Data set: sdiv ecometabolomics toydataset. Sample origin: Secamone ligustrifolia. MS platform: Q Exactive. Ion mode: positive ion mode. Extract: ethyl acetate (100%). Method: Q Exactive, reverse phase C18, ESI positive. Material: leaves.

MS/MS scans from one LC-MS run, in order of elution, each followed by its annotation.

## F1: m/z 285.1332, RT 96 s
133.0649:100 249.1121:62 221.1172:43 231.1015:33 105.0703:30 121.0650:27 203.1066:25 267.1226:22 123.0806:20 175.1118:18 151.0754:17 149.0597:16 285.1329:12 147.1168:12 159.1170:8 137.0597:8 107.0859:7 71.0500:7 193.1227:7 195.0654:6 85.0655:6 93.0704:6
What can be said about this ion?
Peaks explained: 221.1172 C13H17O3+, 133.0649 C9H9O+. Composition C14H21O6+; not identified further. (p = 1.00)

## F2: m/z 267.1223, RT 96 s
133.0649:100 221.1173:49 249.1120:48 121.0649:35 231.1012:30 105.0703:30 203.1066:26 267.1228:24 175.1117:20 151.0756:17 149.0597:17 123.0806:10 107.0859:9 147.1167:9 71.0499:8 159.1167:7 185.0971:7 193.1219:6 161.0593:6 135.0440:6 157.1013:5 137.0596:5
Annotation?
Main product ions: 221.1173 C13H17O3+, 133.0649 C9H9O+, 121.0649 C8H9O+, 105.0703 C8H9+. Composition C14H19O5+; not identified further. (p = 0.99) May be an in-source fragment of F1.

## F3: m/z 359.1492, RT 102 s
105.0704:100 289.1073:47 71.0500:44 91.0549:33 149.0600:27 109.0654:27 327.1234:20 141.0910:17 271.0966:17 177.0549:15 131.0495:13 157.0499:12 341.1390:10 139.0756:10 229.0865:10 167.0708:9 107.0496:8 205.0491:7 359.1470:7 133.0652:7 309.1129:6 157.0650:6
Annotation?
Fragment formulas: 289.1073 C16H17O5+, 149.0600 C9H9O2+, 109.0654 C7H9O+, 105.0704 C8H9+, 91.0549 C7H7+, 71.0500 C4H7O+. Composition C20H23O6+; not identified further. (p = 1.00)

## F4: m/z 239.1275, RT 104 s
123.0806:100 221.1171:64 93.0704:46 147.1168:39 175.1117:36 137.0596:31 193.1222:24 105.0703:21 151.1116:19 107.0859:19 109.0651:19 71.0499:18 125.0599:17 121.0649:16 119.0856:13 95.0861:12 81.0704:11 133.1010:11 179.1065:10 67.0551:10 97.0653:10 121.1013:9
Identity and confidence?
Peaks explained: 175.1117 C12H15O+, 147.1168 C11H15+, 123.0806 C8H11O+, 93.0704 C7H9+. Composition C13H19O4+; not identified further. (p = 0.99)

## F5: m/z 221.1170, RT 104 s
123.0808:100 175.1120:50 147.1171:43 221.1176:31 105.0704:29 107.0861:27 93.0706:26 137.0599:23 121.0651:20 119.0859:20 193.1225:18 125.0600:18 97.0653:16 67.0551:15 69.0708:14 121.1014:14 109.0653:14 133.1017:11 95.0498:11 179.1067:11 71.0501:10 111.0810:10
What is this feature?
Fragment formulas: 175.1120 C12H15O+, 147.1171 C11H15+, 123.0808 C8H11O+, 107.0861 C8H11+, 105.0704 C8H9+, 93.0706 C7H9+. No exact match. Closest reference: 1,2-Dihydro-alpha-santonin, CC1=C2C3OC(=O)C(C)C3CCC2(C)CCC1=O ([M+H]+ 249.1485), shifted by -28.0313 (-C2H4). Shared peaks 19, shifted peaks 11. That gives C13H16O3 ([M+H]+). The scaffold is a hypothesis. May be an in-source fragment of F4.

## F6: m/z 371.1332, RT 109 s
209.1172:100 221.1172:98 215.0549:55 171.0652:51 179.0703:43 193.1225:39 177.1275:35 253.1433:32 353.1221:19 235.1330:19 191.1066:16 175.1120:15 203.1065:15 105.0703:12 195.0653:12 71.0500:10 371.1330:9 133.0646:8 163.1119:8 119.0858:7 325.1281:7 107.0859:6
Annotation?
Assigned ions: 221.1172 C13H17O3+, 215.0549 C9H11O6+, 209.1172 C12H17O3+, 193.1225 C12H17O2+, 179.0703 C10H11O3+, 171.0652 C8H11O4+. Composition C17H23O9+; not identified further. (p = 0.98)

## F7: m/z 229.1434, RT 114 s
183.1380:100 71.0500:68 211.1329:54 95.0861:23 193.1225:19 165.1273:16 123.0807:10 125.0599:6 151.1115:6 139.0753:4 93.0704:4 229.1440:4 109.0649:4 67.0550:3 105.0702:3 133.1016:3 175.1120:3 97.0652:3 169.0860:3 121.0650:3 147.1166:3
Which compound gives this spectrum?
Fragments: 183.1380 C11H19O2+, 71.0500 C4H7O+. Likely formula C12H20O4 ([M+H]+, ion C12H21O4+). (p = 0.96)

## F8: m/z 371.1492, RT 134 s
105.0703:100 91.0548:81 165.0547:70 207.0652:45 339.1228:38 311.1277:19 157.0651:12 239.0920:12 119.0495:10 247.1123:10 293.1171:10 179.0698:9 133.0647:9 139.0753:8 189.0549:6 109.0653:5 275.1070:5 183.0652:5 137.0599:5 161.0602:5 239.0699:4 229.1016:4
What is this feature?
Main product ions: 165.0547 C9H9O3+, 105.0703 C8H9+, 91.0548 C7H7+. Best ion formula, uncertain: C21H23O6+. (p = 0.59)
